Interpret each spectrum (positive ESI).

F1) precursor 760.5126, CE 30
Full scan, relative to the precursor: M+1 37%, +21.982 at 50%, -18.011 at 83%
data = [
    (184.0522, 39),
    (184.0732, 999, "C5H15NO4P+"),
    (619.4692, 32)
]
[M+H]+ of PS 34:2, C40H74NO10P. Estimated probability 0.98. Eluted at 4.5 min.

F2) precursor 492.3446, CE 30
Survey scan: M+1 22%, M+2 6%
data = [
    (59.0603, 275),
    (88.1118, 171, "C5H14N+"),
    (102.1275, 257, "C6H16N+"),
    (190.8338, 123),
    (320.3308, 999, "C22H42N+ (C3H9O6P lost)"),
    (338.3423, 458),
    (414.1916, 127),
    (474.3349, 173),
    (492.3424, 359, "C25H51NO6P+ (precursor)")
]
The ion is C25H51NO6P+. Likely class: Glycerophospholipids. Estimated probability 1.00. Eluted at 4.5 min.

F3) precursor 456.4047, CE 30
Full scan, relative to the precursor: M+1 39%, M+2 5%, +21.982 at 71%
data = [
    (59.0603, 64),
    (60.0807, 76, "C3H10N+"),
    (69.8860, 46),
    (85.0282, 700, "C4H5O2+"),
    (88.1119, 84, "C5H14N+"),
    (344.1197, 54),
    (397.3307, 137, "C24H45O4+ (C3H9N lost)"),
    (401.2245, 174),
    (456.4046, 999, "C27H54NO4+ (precursor)")
]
Fragments are those of a acylcarnitine. Mass fits CAR 20:0, C27H53NO4, as [M+H]+. Branching and the place of the chain on the backbone are not determined. Eluted at 4.7 min.

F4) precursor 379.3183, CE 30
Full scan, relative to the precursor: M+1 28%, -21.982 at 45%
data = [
    (83.0101, 100, "C2H4NaO2+"),
    (87.1238, 54),
    (109.1010, 50, "C8H13+"),
    (379.3180, 999, "C22H44NaO3+ (precursor)")
]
Likely formula C22H44O3 ([M+Na]+, ion C22H44NaO3+). Another ion of the same compound would help confirm this. Estimated probability 0.91. Eluted at 4.9 min.

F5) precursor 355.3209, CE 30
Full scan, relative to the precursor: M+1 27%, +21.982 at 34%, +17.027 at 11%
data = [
    (55.0545, 386, "C4H7+"),
    (57.0336, 484, "C3H5O+"),
    (81.0697, 358, "C6H9+"),
    (83.0855, 448, "C6H11+"),
    (95.0852, 670, "C7H11+"),
    (97.1006, 497, "C7H13+"),
    (109.1010, 999, "C8H13+"),
    (123.1167, 597, "C9H15+"),
    (295.2996, 564, "C20H39O+ (C2H4O2 lost)")
]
The ion is C22H43O3+. Estimated probability 0.99. Eluted at 5.0 min.

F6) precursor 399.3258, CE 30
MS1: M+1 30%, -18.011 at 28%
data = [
    (51.9261, 84),
    (56.0251, 72),
    (59.0605, 71),
    (95.0853, 86, "C7H11+"),
    (109.1011, 130, "C8H13+"),
    (127.0426, 77),
    (130.0912, 67),
    (191.1073, 165, "C12H15O2+"),
    (356.2573, 68),
    (381.3153, 130, "C27H41O+ (H2O lost)"),
    (399.3269, 999, "C27H43O2+ (precursor)")
]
The ion is C27H43O2+. Likely class: Steroids and steroid derivatives. Estimated probability 0.95. Eluted at 5.1 min.
Candidates, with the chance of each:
  Secalciferol, C=C1CCC(O)CC1=CC=C1CCCC2(C)C1CCC2C(C)CCC(O)C(C)(C)O as [M+H-H2O]+, p=0.30
  7-Oxo-cholestenone, CC(C)CCCC(C)C1CCC2C3C(=O)C=C4CC(=O)CCC4(C)C3CCC12C as [M+H]+, p=0.11
  CC(C)CCCC(C)C1CCC2C3C(=O)C=C4C(=O)CCCC4(C)C3CCC12C as [M+H]+, p=0.06
  CC(C)CCCC(C)C1CCC2C3=CC=C4CC(=O)CCC4(CO)C3CCC21C as [M+H]+, p=0.05
  other, p=0.48

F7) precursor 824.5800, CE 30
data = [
    (184.0732, 999, "C5H15NO4P+"),
    (185.0767, 38)
]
[M+H]+ of PC 38:5;O, C46H82NO9P. Estimated probability 0.91. Eluted at 5.4 min.

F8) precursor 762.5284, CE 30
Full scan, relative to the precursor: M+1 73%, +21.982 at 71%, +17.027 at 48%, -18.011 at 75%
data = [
    (109.1015, 46, "C8H13+"),
    (161.1324, 52, "C12H17+"),
    (184.0733, 999, "C5H15NO4P+"),
    (243.1947, 44, "C14H27O3+"),
    (277.2153, 62, "C18H29O2+"),
    (353.6994, 50),
    (603.4987, 193, "C38H67O5+ (C2H10NO5P lost)"),
    (621.5048, 58)
]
The ion is C40H77NO10P+. Estimated probability 0.90. Eluted at 5.5 min.

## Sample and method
Source: Caenorhabditis elegans
Mass spectrometer: Thermo Orbitrap ID-X Tribrid
Sample metadata: genotype: wild type; material: whole worms (day 1 adults); method: positive mode lipidomics, C18; time: day 1 adult; medium: NGM plates with OP50, 51 mM NaCl; sample source: C.Elegans tissue
Data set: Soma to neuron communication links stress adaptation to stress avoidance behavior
